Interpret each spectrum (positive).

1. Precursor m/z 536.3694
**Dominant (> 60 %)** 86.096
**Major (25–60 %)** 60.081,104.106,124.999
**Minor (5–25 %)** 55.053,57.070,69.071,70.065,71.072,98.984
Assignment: Lipid LPC 19:1 (C27H54NO7P, [M+H]+); chains and positions are not fixed. Retention 2.4 min.
Peak formulas, by exact mass: 124.999 = C2H6O4P+ | 104.106 = C5H14NO+ | 98.984 = H4O4P+ | 86.096 = C5H12N+ | 70.065 = C4H8N+ | 69.071 = C5H9+ | 60.081 = C3H10N+ | 57.070 = C4H9+ | 55.053 = C4H7+

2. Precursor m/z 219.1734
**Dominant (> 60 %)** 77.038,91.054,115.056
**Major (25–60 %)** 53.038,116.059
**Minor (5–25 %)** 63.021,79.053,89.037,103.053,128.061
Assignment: Ion formula C15H23O+; adduct and structure open. Retention 1.7 min.
Peak formulas, by exact mass: 103.053 = C8H7+ | 91.054 = C7H7+ | 89.037 = C7H5+ | 79.053 = C6H7+ | 77.038 = C6H5+ | 53.038 = C4H5+

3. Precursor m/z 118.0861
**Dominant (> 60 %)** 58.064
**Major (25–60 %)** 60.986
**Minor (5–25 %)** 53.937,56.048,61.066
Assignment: Ion formula C5H12NO2+; adduct and structure open. Retention 0.6 min.
Peak formulas, by exact mass: 61.066 = C3H9O+ (loss of C2H3NO) | 58.064 = C3H8N+ (loss of C2H4O2) | 56.048 = C3H6N+ (loss of C2H6O2)

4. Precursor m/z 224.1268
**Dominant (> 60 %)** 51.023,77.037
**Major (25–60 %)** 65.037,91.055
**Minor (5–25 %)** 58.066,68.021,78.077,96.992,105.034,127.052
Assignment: Ion formula C12H18NO3+; adduct and structure open. Retention 1.4 min.
Peak formulas, by exact mass: 105.034 = C7H5O+ | 96.992 = C4HO3+ | 91.055 = C7H7+ | 77.037 = C6H5+ | 65.037 = C5H5+ | 58.066 = C3H8N+ | 51.023 = C4H3+

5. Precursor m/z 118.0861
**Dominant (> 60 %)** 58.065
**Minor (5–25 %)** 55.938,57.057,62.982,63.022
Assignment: Ion formula C5H12NO2+; adduct and structure open. Retention 0.1 min.
Peak formulas, by exact mass: 58.065 = C3H8N+ (loss of C2H4O2)

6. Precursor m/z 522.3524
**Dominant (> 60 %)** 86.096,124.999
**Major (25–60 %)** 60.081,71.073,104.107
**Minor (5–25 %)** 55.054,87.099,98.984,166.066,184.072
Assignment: C26H53NO7P, [M]+: LPC 18:1 or an isomer (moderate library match). Double-bond position and branching are not determined. Retention 1.5 min.
Peak formulas, by exact mass: 184.072 = C5H15NO4P+ | 124.999 = C2H6O4P+ | 104.107 = C5H14NO+ | 98.984 = H4O4P+ | 86.096 = C5H12N+ | 60.081 = C3H10N+ | 55.054 = C4H7+

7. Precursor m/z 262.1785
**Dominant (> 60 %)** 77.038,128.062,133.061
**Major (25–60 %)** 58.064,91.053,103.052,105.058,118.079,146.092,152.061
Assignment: Ion C16H24NO2+, likely [M+H]+ of C16H23NO2; structure open. Retention 1.4 min.
Ranked candidates for C16H23NO2 [M+H]+: 26% Bufuralol, CCc1cccc2cc(C(O)CNC(C)(C)C)oc12 | 74% none of these
Peak formulas, by exact mass: 103.052 = C8H7+ | 91.053 = C7H7+ | 77.038 = C6H5+ | 58.064 = C3H8N+

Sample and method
Species: Antarctic bacteria
MS platform: Agilent QTOF
Medium: ISP4
Data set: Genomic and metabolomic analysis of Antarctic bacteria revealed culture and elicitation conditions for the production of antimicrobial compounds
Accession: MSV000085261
